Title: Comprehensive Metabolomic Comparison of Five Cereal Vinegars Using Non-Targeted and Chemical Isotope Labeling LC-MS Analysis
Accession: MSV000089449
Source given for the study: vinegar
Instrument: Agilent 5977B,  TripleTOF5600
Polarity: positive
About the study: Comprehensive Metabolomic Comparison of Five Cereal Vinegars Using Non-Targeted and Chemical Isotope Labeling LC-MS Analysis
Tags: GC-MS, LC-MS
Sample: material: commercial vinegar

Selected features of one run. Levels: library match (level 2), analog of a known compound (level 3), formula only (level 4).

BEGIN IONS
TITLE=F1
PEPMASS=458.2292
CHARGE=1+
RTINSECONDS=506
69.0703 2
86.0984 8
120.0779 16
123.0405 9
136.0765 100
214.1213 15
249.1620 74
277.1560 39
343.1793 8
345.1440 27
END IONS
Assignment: Likely formula C24H31N3O6 ([M+H]+, ion C24H32N3O6+). Likely class: Polypeptides.
Possible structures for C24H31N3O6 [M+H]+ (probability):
Tyr-Leu-Tyr, CC(C)CC(NC(=O)C(N)Cc1ccc(O)cc1)C(=O)NC(Cc1ccc(O)cc1)C(=O)O 45%
other 55%
Annotated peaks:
345.1440 C18H21N2O5+
343.1793 C23H23N2O+
277.1560 C15H21N2O3+
136.0765 C8H10NO+
123.0405 C2H7N2O4+

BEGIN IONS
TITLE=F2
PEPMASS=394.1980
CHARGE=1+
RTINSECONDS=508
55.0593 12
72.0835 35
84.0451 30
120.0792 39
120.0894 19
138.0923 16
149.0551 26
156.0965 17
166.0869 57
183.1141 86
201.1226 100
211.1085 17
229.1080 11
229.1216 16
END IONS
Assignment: Level 2: Glu-Val-Phe | C19H27N3O6 | [M+H]+ | c1cccc(CC(NC(=O)C(NC(=O)C(N)CCC(=O)O)C(C)C)C(=O)O)c1. Compound class: Polypeptides.
Annotated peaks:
211.1085 C10H15N2O3+
201.1226 C9H17N2O3+ (*C(NC(=O)C(N)CCC(=O)O)C(C)C)
183.1141 C9H15N2O2+
166.0869 C9H12NO2+ (*NC(Cc1ccccc1)C(=O)O)
149.0551 C4H9N2O4+
138.0923 C8H12NO+
84.0451 C4H6NO+

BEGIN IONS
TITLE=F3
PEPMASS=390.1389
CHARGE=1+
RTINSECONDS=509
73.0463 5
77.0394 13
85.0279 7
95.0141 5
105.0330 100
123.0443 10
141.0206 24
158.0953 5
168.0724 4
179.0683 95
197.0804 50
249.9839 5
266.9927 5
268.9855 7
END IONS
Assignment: Composition C16H24NO10+; not identified further. Likely class: Organooxygen compounds.
Annotated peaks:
249.9839 C6H4NO10+
197.0804 C10H13O4+
123.0443 C7H7O2+
105.0330 C7H5O+
85.0279 C4H5O2+
77.0394 C6H5+

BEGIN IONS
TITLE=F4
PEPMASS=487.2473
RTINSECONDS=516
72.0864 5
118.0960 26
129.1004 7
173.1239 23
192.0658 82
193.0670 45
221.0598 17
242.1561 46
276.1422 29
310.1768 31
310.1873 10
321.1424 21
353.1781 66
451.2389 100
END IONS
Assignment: No confident match or formula.

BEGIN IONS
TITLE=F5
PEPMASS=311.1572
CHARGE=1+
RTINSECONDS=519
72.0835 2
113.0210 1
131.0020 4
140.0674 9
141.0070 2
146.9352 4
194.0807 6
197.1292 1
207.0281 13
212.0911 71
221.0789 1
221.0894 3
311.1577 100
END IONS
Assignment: Likely formula C13H24N2O5 ([M+Na]+, ion C13H24N2NaO5+).
Annotated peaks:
311.1577 precursor
212.0911 C10H14NO4+ loss of C3H10NNaO
194.0807 C10H12NO3+

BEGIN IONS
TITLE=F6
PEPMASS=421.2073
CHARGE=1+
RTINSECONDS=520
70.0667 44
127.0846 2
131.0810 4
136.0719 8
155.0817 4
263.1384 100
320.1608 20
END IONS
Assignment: Likely formula C20H28N4O6 ([M+H]+, ion C20H29N4O6+). Likely class: Polypeptides.
Possible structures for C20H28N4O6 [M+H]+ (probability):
CC(O)C(N)C(=O)NCC(=O)N1CCCC1C(=O)NC(Cc1ccccc1)C(=O)O (in silico) 17%
other 83%
Annotated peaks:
320.1608 C16H22N3O4+
263.1384 C14H19N2O3+
155.0817 C7H11N2O2+
136.0719 C3H10N3O3+

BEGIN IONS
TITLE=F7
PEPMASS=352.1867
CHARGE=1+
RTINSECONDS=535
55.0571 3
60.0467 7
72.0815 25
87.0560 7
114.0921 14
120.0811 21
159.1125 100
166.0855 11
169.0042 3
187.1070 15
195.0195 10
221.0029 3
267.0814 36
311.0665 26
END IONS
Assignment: Likely formula C17H25N3O5 ([M+H]+, ion C17H26N3O5+). Likely class: Polypeptides.
Possible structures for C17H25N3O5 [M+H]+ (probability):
Ser-Val-Phe, CC(C)C(NC(=O)C(N)CO)C(=O)NC(Cc1ccccc1)C(=O)O 46%
other 54%
Annotated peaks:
187.1070 C8H15N2O3+
159.1125 C7H15N2O2+
120.0811 C8H10N+
114.0921 C6H12NO+
87.0560 C3H7N2O+
72.0815 C4H10N+

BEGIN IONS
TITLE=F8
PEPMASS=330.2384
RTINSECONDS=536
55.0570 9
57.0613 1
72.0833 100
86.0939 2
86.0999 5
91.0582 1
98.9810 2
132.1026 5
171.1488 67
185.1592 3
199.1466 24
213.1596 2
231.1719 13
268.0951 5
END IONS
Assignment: No annotation.

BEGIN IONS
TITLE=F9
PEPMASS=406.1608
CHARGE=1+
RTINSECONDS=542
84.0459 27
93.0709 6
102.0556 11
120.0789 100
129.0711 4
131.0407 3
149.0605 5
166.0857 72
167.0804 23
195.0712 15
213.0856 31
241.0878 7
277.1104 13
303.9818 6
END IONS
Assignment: Composition C19H24N3O7+; not identified further. Likely class: Carboxylic acids and derivatives.
Annotated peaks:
277.1104 C18H15NO2+•
166.0857 C9H12NO2+
149.0605 C9H9O2+
102.0556 C4H8NO2+
93.0709 C7H9+

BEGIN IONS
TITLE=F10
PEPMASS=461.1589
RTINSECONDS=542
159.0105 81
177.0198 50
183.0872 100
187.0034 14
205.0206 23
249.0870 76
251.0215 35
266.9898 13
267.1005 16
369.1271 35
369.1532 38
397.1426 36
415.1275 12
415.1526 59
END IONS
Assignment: Unassigned.

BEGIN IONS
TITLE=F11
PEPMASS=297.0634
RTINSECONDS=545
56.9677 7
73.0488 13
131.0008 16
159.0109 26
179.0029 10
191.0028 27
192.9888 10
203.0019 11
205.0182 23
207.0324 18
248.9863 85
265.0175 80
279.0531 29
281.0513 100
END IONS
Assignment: Not annotated.

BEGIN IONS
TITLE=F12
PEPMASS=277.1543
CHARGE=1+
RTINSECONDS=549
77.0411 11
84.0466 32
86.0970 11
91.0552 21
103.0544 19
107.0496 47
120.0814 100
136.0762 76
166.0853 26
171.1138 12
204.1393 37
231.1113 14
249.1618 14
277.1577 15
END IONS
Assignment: Composition C15H21N2O3+; not identified further. Likely class: Carboxylic acids and derivatives.
Possible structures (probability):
Cyclo(Tyr-Leu), CC(C)CC1NC(=O)C(Cc2ccc(O)cc2)NC1=O as [M+H]+ 21%
CCC(C)C1NC(=O)C(Cc2ccc(O)cc2)NC1=O as [M+H]+ 21%
H-Leu-Tyr-OH, CC(C)CC(N)C(=O)NC(Cc1ccc(O)cc1)C(=O)O as [M+H-H2O]+ 3%
other 55%
Annotated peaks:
277.1577 precursor
204.1393 C13H18NO+ loss of C2H3NO2
171.1138 C8H15N2O2+
136.0762 C8H10NO+
120.0814 C8H10N+
107.0496 C7H7O+
103.0544 C8H7+
91.0552 C7H7+
86.0970 C5H12N+

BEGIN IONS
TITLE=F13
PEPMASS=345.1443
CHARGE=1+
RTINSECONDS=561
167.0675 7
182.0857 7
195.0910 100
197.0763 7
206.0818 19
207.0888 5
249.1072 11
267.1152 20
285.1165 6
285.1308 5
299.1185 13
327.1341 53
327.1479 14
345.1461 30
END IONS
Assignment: Likely formula C18H20N2O5 ([M+H]+, ion C18H21N2O5+). Likely class: Harmala alkaloids.
Possible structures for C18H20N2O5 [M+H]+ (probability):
CC(=O)OCC(O)C(O)CC(O)c1nccc2c1[nH]c1ccccc12 (in silico) 10%
CC(=O)OC(CC(O)C(O)CO)c1nccc2c1[nH]c1ccccc12 (in silico) 3%
other 87%
Annotated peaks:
345.1461 precursor
327.1341 C18H19N2O4+ loss of H2O
206.0818 C11H12NO3+
195.0910 C13H11N2+
167.0675 C4H11N2O5+

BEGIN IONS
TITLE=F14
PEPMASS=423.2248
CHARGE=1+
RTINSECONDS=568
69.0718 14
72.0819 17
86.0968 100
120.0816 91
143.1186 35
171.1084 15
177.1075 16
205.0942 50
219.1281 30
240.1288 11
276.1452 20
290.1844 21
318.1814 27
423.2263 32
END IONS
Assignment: Likely formula C20H30N4O6 ([M+H]+, ion C20H31N4O6+). Likely class: Polypeptides.
Possible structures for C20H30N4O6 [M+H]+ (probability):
CCC(C)C(NC(=O)CNC(=O)C(N)Cc1ccccc1)C(=O)NC(CO)C(=O)O (in silico) 15%
other 85%
Annotated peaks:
423.2263 precursor
318.1814 C17H24N3O3+
276.1452 C12H22NO6+
205.0942 C6H13N4O4+
143.1186 C7H15N2O+
120.0816 C8H10N+
86.0968 C5H12N+
72.0819 C4H10N+

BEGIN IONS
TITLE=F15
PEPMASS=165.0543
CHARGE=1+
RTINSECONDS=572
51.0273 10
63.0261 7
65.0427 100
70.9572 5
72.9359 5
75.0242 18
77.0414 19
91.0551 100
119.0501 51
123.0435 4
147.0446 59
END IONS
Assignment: Composition C9H9O3+; not identified further. Another ion of the same compound would help confirm this.
Annotated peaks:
147.0446 C9H7O2+ loss of H2O
123.0435 C7H7O2+ loss of C2H2O
119.0501 C8H7O+ loss of CH2O2
91.0551 C7H7+ loss of C2H2O3

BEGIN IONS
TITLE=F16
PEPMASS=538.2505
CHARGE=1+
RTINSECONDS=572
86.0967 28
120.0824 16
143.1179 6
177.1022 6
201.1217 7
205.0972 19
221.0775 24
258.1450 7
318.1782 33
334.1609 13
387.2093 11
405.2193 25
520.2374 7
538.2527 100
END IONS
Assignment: Likely formula C24H35N5O9 ([M+H]+, ion C24H36N5O9+). Likely class: Polypeptides.
Annotated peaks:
538.2527 precursor
334.1609 C13H24N3O7+
318.1782 C12H24N5O5+
258.1450 C11H20N3O4+
221.0775 C7H13N2O6+
205.0972 C11H13N2O2+
177.1022 C10H13N2O+
143.1179 C7H15N2O+
86.0967 C5H12N+

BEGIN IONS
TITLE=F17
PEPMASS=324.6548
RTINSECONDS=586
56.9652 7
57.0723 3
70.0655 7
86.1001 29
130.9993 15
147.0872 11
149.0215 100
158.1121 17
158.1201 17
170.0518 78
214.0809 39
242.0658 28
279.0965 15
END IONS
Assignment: No confident match or formula.

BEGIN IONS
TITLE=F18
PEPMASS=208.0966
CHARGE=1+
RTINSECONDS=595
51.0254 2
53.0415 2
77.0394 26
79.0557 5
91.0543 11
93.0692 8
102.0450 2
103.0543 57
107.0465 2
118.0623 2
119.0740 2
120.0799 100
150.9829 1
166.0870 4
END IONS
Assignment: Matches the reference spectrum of N-acetylphenylalanine. Formula C11H13NO3, ion [M+H]+, structure CC(O)=NC(Cc1ccccc1)C(=O)O. Compound class: Carboxylic acids and derivatives.
Annotated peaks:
103.0543 C8H7+
93.0692 C7H9+ (*Cc1ccccc1)
91.0543 C7H7+ benzyl/tropylium
77.0394 C6H5+ phenyl

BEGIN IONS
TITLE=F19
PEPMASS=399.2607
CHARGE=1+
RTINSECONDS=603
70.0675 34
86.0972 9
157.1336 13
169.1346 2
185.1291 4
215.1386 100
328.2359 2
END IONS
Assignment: Likely formula C19H34N4O5 ([M+H]+, ion C19H35N4O5+). Likely class: Polypeptides.
Possible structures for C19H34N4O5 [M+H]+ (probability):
CCC(C)C(NC(=O)C(C)N)C(=O)N1CCCC1C(=O)NC(C(=O)O)C(C)C (in silico) 13%
other 87%
Annotated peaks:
215.1386 C10H19N2O3+
185.1291 C9H17N2O2+
157.1336 C8H17N2O+
86.0972 C5H12N+

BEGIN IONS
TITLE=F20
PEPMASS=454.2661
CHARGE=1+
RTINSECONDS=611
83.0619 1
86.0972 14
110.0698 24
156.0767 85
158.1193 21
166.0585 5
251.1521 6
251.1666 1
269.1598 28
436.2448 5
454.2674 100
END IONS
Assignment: Likely formula C21H35N5O6 ([M+H]+, ion C21H36N5O6+).
Annotated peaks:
454.2674 precursor
269.1598 C12H21N4O3+
156.0767 C6H10N3O2+
86.0972 C5H12N+

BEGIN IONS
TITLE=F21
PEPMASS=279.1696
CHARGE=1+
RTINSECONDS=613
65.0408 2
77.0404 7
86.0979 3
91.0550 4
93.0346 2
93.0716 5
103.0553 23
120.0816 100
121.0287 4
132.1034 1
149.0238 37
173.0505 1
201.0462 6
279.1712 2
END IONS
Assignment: Likely formula C15H22N2O3 ([M+H]+, ion C15H23N2O3+). Likely class: Carboxylic acids and derivatives.
Possible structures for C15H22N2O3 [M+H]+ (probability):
H-Leu-Phe-OH, CC(C)CC(N)C(=O)NC(Cc1ccccc1)C(=O)O 5%
H-Phe-Leu-OH, CC(C)CC(NC(=O)C(N)Cc1ccccc1)C(=O)O 5%
other 90%
Annotated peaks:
279.1712 precursor
149.0238 C8H5O3+
120.0816 C8H10N+
103.0553 C8H7+

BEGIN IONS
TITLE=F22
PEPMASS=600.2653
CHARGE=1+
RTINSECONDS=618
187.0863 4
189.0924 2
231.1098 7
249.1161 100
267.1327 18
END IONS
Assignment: Composition C28H42NO13+; not identified further. Likely class: Lignan glycosides.
Annotated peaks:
249.1161 C17H15NO+•

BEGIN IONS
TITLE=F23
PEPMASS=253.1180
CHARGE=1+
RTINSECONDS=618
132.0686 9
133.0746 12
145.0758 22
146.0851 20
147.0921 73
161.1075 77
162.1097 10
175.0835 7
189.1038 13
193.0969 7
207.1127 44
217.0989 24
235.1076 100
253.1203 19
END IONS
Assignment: Likely formula C12H16N2O4 ([M+H]+, ion C12H17N2O4+). Likely class: Diazines.
Possible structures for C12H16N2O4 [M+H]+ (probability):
3-ethyl-2,5-pyrazinedipropanoic acid, CCc1nc(CCC(=O)O)cnc1CCC(=O)O 43%
Cc1nc(CCC(=O)O)c(C)nc1CCC(=O)O 11%
O=C(O)CCCc1cnc(CCCC(=O)O)cn1 (in silico) 3%
other 43%
Annotated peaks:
253.1203 precursor
235.1076 C12H15N2O3+ loss of H2O
207.1127 C11H15N2O2+ loss of CH2O2
193.0969 C10H13N2O2+ loss of C2H4O2
161.1075 C10H13N2+ loss of C2H4O4
147.0921 C9H11N2+
146.0851 C9H10N2+•
145.0758 C9H9N2+

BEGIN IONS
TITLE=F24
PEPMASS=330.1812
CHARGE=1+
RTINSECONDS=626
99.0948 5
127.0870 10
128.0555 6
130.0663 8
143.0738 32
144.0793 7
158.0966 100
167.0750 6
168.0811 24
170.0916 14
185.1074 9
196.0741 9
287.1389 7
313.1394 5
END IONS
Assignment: Likely formula C18H23N3O3 ([M+H]+, ion C18H24N3O3+). Likely class: Harmala alkaloids.
Possible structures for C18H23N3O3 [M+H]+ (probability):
CC1NC(C(=O)NC(C(=O)O)C(C)C)Cc2c1[nH]c1ccccc21 (in silico) 22%
other 78%
Annotated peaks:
287.1389 C16H19N2O3+ loss of C2H5N
185.1074 C12H13N2+
168.0811 C12H10N+
158.0966 C11H12N+
143.0738 C10H9N+•
130.0663 C9H8N+
127.0870 C6H11N2O+

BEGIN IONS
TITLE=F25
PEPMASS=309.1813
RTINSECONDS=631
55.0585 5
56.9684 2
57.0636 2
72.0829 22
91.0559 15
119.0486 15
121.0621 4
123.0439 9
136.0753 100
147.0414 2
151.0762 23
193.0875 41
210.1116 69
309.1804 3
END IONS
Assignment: No annotation.

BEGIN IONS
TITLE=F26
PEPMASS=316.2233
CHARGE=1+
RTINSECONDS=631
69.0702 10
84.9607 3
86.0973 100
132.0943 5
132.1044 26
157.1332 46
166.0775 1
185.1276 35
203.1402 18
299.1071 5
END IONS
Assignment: Likely formula C15H29N3O4 ([M+H]+, ion C15H30N3O4+).
Possible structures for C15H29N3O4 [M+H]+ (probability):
Leu-Ala-Leu, CC(C)CC(N)C(=O)NC(C)C(=O)NC(CC(C)C)C(=O)O 13%
other 87%
Annotated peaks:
203.1402 C9H19N2O3+
157.1332 C8H17N2O+
86.0973 C5H12N+
69.0702 C5H9+

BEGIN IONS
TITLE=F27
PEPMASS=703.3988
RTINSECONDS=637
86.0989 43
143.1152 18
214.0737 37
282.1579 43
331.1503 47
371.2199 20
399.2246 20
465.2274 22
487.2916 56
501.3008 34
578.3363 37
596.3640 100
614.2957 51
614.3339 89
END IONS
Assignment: Unknown.

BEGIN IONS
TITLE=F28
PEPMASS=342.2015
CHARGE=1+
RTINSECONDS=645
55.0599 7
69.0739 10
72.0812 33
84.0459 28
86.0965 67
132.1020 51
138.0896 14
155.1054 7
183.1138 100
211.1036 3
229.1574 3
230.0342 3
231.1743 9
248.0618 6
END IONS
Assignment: Likely formula C16H27N3O5 ([M+H]+, ion C16H28N3O5+). Likely class: Carboxylic acids and derivatives.
Possible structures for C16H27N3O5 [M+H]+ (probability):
CC(C)CC(NC(=O)C(NC(=O)C1CCC(=O)N1)C(C)C)C(=O)O (in silico) 9%
CCC(C)C(NC(=O)C(NC(=O)C1CCC(=O)N1)C(C)C)C(=O)O (in silico) 4%
other 87%
Annotated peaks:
183.1138 C9H15N2O2+
132.1020 C6H14NO2+
86.0965 C5H12N+
72.0812 C4H10N+

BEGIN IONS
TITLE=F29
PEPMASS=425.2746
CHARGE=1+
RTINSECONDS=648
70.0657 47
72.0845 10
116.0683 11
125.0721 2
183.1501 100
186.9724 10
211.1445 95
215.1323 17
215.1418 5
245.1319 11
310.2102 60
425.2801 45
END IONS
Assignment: Likely formula C21H36N4O5 ([M+H]+, ion C21H37N4O5+).
Possible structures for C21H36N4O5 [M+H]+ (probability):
CC(C)CC(N)C(=O)N1CCCC1C(=O)NC(C(=O)N1CCCC1C(=O)O)C(C)C (in silico) 11%
CCC(C)C(N)C(=O)N1CCCC1C(=O)NC(C(=O)N1CCCC1C(=O)O)C(C)C (in silico) 3%
other 86%
Annotated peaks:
425.2801 precursor
211.1445 C11H19N2O2+
183.1501 C10H19N2O+
70.0657 C4H8N+

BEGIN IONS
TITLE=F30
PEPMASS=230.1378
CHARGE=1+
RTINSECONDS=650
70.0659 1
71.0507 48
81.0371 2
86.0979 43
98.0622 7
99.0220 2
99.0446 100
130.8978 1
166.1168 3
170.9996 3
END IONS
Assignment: Composition C11H20NO4+; not identified further. Another ion of the same compound would help confirm this.
Annotated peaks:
99.0446 C5H7O2+
